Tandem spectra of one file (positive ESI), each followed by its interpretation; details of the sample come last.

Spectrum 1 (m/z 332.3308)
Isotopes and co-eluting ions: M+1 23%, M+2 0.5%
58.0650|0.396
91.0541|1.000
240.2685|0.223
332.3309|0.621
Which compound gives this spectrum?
[M]+ of C23H42N: Benzyl-dimethyl-tetradecylammonium, CCCCCCCCCCCCCC[N+](C)(C)Cc1ccccc1, or an isomer much like it. Likely class: Benzene and substituted derivatives. It comes off at 414 s. Energy setting: 50.
Ranked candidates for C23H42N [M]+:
  Benzyl-dimethyl-tetradecylammonium, CCCCCCCCCCCCCC[N+](C)(C)Cc1ccccc1: 96%
  not listed: 4%
Peak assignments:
  58.0650: C3H8N+
  91.0541: C7H7+
  240.2685: C16H34N+ loss of C7H8
  332.3309: C23H42N+ precursor

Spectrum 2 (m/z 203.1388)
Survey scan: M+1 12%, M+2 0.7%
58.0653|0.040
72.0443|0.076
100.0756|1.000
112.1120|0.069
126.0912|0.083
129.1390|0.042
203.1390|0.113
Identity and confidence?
Ion formula C9H19N2O3+; adduct and structure open. Likely class: Carboxylic acids and derivatives. It comes off at 414 s. Energy setting: 50.
Peak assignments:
  72.0443: C3H6NO+ loss of C6H13NO2
  100.0756: C5H10NO+ loss of C4H9NO2
  112.1120: C7H14N+ loss of C2H5NO3
  126.0912: C7H12NO+ loss of C2H7NO2
  129.1390: C7H17N2+ loss of C2H2O3
  203.1390: C9H19N2O3+ precursor

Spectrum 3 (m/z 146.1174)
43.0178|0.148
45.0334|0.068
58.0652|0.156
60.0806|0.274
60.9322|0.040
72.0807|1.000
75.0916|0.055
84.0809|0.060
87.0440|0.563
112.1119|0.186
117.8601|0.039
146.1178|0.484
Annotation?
Ion formula C7H16NO2+; adduct and structure open. It comes off at 414 s. Energy setting: 50.
Ranked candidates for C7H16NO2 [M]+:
  1-carboxypropan-2-yl(trimethyl)azanium, CC(CC(=O)O)[N+](C)(C)C: 26%
  2-carboxypropyl(trimethyl)azanium, CC(C[N+](C)(C)C)C(=O)O: 5%
  Deoxycarnitine, C[N+](C)(C)CCCC(=O)O: 5%
  (2-hydroxy-3-oxobutyl)-trimethylazanium, CC(=O)C(O)C[N+](C)(C)C: 4%
  1-acetyloxyethyl(trimethyl)azanium, CC(=O)OC(C)[N+](C)(C)C: 4%
  not listed: 56%
Peak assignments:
  43.0178: C2H3O+ loss of C5H13NO
  45.0334: C2H5O+ loss of C5H11NO
  58.0652: C3H8N+ loss of C4H8O2
  60.0806: C3H10N+ loss of C4H6O2
  72.0807: C4H10N+ loss of C3H6O2
  84.0809: C5H10N+ loss of C2H6O2
  87.0440: C4H7O2+ loss of C3H9N
  146.1178: C7H16NO2+ precursor

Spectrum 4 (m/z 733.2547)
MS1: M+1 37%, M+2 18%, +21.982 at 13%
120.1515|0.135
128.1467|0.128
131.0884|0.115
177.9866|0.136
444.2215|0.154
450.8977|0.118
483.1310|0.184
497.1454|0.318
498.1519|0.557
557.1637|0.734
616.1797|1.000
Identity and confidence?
Not annotated. It comes off at 414 s. Energy setting: 50.

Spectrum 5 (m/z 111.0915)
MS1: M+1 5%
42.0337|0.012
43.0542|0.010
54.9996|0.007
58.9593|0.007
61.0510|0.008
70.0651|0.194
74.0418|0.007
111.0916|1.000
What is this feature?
Ion formula C6H11N2+; adduct and structure open. It comes off at 414 s. Energy setting: 50.
Peak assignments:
  42.0337: C2H4N+ loss of C4H7N
  43.0542: C3H7+ loss of C3H4N2
  70.0651: C4H8N+ loss of C2H3N
  111.0916: C6H11N2+ precursor

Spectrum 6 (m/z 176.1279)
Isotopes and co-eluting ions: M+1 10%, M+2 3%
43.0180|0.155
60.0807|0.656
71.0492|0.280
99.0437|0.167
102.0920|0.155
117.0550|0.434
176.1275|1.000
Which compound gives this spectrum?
Ion formula C8H18NO3+; adduct and structure open. It comes off at 415 s. Energy setting: 50.
Peak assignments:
  43.0180: C2H3O+ loss of C6H15NO2
  60.0807: C3H10N+ loss of C5H8O3
  71.0492: C4H7O+ loss of C4H11NO2
  99.0437: C5H7O2+ loss of C3H11NO
  102.0920: C5H12NO+ loss of C3H6O2
  117.0550: C5H9O3+ loss of C3H9N
  176.1275: C8H18NO3+ precursor

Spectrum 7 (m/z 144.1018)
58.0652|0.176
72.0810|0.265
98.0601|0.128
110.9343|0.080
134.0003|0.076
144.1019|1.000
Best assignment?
Ion formula C7H14NO2+; adduct and structure open. It comes off at 415 s. Energy setting: 50.
Peak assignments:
  58.0652: C3H8N+ loss of C4H6O2
  72.0810: C4H10N+ loss of C3H4O2
  98.0601: C5H8NO+ loss of C2H6O
  144.1019: C7H14NO2+ precursor

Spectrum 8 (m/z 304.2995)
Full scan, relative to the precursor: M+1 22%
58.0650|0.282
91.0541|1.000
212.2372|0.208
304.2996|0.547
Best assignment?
[M]+ of C21H38N: Benzododecinium, CCCCCCCCCCCC[N+](C)(C)Cc1ccccc1, or an isomer much like it. Likely class: Benzene and substituted derivatives. It comes off at 415 s. Energy setting: 50.
Ranked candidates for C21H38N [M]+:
  Benzododecinium, CCCCCCCCCCCC[N+](C)(C)Cc1ccccc1: 97%
  not listed: 3%
Peak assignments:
  58.0650: C3H8N+
  91.0541: C7H7+
  212.2372: C14H30N+ loss of C7H8
  304.2996: C21H38N+ precursor

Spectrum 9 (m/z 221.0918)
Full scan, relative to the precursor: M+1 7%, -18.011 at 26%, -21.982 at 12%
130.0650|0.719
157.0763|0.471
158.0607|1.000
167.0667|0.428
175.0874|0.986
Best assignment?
Ion C11H13N2O3+, likely [M+H]+ of C11H12N2O3; structure open. It comes off at 416 s. Energy setting: 50.
Ranked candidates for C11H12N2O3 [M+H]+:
  Oxindolylalanine, NC(CC1C(=O)Nc2ccccc21)C(=O)O: 46%
  O=CC1CC2(O)c3ccccc3NC2(O)N1: 11%
  5-hydroxy-l-tryptophan, NC(Cc1c[nH]c2ccc(O)cc12)C(=O)O: 4%
  O=C(O)C1CC2(O)c3ccccc3NC2N1: 3%
  not listed: 36%
Peak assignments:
  130.0650: C9H8N+ loss of C2H5NO3
  157.0763: C10H9N2+ loss of CH2O2 + H2O
  158.0607: C10H8NO+ loss of CH5NO2
  175.0874: C10H11N2O+ loss of CH2O2

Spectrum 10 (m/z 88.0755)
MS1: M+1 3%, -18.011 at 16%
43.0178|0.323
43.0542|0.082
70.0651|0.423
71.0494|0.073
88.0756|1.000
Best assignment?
Ion formula C4H10NO+; adduct and structure open. May be an in-source fragment. It comes off at 416 s. Energy setting: 50.
Peak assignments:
  43.0178: C2H3O+ loss of C2H7N
  43.0542: C3H7+ loss of CH3NO
  70.0651: C4H8N+ loss of H2O
  71.0494: C4H7O+ loss of NH3
  88.0756: C4H10NO+ precursor

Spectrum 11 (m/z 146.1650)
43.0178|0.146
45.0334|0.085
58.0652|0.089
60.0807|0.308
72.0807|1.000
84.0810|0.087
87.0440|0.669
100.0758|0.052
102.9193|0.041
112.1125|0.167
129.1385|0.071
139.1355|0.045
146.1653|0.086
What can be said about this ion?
[M+H]+ of C7H19N3: spermidine, NCCCCNCCCN. Likely class: Organonitrogen compounds. It comes off at 417 s. Energy setting: 50.
Ranked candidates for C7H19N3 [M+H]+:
  spermidine, NCCCCNCCCN: 91%
  not listed: 9%
Peak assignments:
  58.0652: C3H8N+ loss of C4H12N2
  60.0807: C3H10N+ loss of C4H10N2
  72.0807: C4H10N+ from *CCCCN
  129.1385: C7H17N2+ loss of NH3
  146.1653: C7H20N3+ precursor

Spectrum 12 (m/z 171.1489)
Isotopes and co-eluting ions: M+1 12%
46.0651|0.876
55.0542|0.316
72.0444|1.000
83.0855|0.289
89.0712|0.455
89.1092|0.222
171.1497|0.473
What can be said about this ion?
[M+H]+ of C9H18N2O: 3-Cyclohexyl-1,1-dimethylurea, CN(C)C(=O)NC1CCCCC1. Likely class: Organic carbonic acids and derivatives. It comes off at 417 s. Energy setting: 50.
Ranked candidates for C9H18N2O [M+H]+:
  3-Cyclohexyl-1,1-dimethylurea, CN(C)C(=O)NC1CCCCC1: 92%
  not listed: 8%
Peak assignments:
  46.0651: C2H8N+ loss of C7H11NO
  55.0542: C4H7+ loss of C5H12N2O
  72.0444: C3H6NO+ loss of C6H13N
  83.0855: C6H11+ from *C1CCCCC1
  89.0712: C3H9N2O+ loss of C6H10
  171.1497: C9H19N2O+ precursor

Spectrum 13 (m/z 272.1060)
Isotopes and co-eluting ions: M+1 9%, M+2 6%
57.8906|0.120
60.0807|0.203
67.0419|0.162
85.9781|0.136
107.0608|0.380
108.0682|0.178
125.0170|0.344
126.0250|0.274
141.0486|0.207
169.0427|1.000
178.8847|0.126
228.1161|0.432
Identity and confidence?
Ion formula C11H18N3O3S+; adduct and structure open. Likely class: Carboxylic acids and derivatives. It comes off at 417 s. Energy setting: 50.
Peak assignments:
  60.0807: C3H10N+
  107.0608: C6H7N2+ loss of C5H11NO3S
  108.0682: C6H8N2+•
  125.0170: C5H5N2S+ loss of C6H13NO3
  126.0250: C5H6N2S+•
  141.0486: C6H9N2S+ loss of C5H9NO3
  169.0427: C7H9N2OS+ loss of C4H9NO2
  228.1161: C10H18N3OS+ loss of CO2

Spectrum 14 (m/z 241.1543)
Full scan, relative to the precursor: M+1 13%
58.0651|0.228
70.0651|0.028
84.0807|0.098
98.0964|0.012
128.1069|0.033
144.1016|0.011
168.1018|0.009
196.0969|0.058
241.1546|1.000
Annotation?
Ion formula C12H21N2O3+; adduct and structure open. Likely class: Carboxylic acids and derivatives. It comes off at 418 s. Energy setting: 50.
Ranked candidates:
  N,N-dimethyl-prolyl-proline, C[N+]1(C)CCCC1C(=O)N1CCCC1C(=O)O as [M]+: 30%
  CN(C)CCC=CC(=O)N1CCCC1C(=O)O as [M+H]+ (in silico): 3%
  not listed: 67%
Peak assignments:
  58.0651: C3H8N+ loss of C9H13NO3
  70.0651: C4H8N+ loss of C8H13NO3
  84.0807: C5H10N+ loss of C7H11NO3
  98.0964: C6H12N+ loss of C6H9NO3
  128.1069: C7H14NO+ loss of C5H7NO2
  144.1016: C7H14NO2+ loss of C5H7NO
  168.1018: C9H14NO2+ loss of C3H7NO
  196.0969: C10H14NO3+ loss of C2H7N
  241.1546: C12H21N2O3+ precursor

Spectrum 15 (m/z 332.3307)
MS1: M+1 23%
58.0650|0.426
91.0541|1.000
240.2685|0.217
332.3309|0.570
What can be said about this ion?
Ion formula C23H42N+; adduct and structure open. Likely class: Benzene and substituted derivatives. It comes off at 418 s. Energy setting: 50.
Peak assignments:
  58.0650: C3H8N+
  91.0541: C7H7+
  240.2685: C16H34N+ loss of C7H8
  332.3309: C23H42N+ precursor

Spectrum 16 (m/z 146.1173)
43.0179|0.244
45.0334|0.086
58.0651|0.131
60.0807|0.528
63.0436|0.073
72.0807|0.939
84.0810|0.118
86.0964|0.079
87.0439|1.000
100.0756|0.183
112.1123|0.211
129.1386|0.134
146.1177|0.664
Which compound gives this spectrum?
Ion formula C7H16NO2+; adduct and structure open. It comes off at 418 s. Energy setting: 50.
Ranked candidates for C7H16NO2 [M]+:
  1-carboxypropan-2-yl(trimethyl)azanium, CC(CC(=O)O)[N+](C)(C)C: 26%
  2-carboxypropyl(trimethyl)azanium, CC(C[N+](C)(C)C)C(=O)O: 5%
  Deoxycarnitine, C[N+](C)(C)CCCC(=O)O: 5%
  (2-hydroxy-3-oxobutyl)-trimethylazanium, CC(=O)C(O)C[N+](C)(C)C: 4%
  1-acetyloxyethyl(trimethyl)azanium, CC(=O)OC(C)[N+](C)(C)C: 4%
  not listed: 56%
Peak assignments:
  43.0179: C2H3O+ loss of C5H13NO
  45.0334: C2H5O+ loss of C5H11NO
  58.0651: C3H8N+ loss of C4H8O2
  60.0807: C3H10N+ loss of C4H6O2
  63.0436: C2H7O2+ loss of C5H9N
  72.0807: C4H10N+ loss of C3H6O2
  84.0810: C5H10N+ loss of C2H6O2
  86.0964: C5H12N+ loss of C2H4O2
  87.0439: C4H7O2+ loss of C3H9N
  100.0756: C5H10NO+ loss of C2H6O
  146.1177: C7H16NO2+ precursor

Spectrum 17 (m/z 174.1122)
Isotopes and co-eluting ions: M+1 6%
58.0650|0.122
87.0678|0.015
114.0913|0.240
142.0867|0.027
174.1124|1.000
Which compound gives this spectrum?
Ion formula C8H16NO3+; adduct and structure open. It comes off at 419 s. Energy setting: 50.
Ranked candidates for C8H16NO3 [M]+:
  COC(=O)C1CC(O)C[N+]1(C)C (in silico): 12%
  COC(=O)C1C(O)CC[N+]1(C)C (in silico): 7%
  not listed: 81%
Peak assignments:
  58.0650: C3H8N+ loss of C5H8O3
  114.0913: C6H12NO+ loss of C2H4O2
  142.0867: C7H12NO2+ loss of CH4O
  174.1124: C8H16NO3+ precursor

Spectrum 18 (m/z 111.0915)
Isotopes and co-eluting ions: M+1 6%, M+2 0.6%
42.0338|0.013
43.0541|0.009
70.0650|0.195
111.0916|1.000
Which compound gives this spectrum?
Ion formula C6H11N2+; adduct and structure open. It comes off at 419 s. Energy setting: 50.
Peak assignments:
  42.0338: C2H4N+ loss of C4H7N
  43.0541: C3H7+ loss of C3H4N2
  70.0650: C4H8N+ loss of C2H3N
  111.0916: C6H11N2+ precursor

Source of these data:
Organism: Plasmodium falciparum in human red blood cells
Mass spectrometer: Thermo Orbitrap Exploris 240
Strain: PfD7-GFP
Dose: 41 µM
Time: 12 h
Material: red blood cells
Health: infected
Run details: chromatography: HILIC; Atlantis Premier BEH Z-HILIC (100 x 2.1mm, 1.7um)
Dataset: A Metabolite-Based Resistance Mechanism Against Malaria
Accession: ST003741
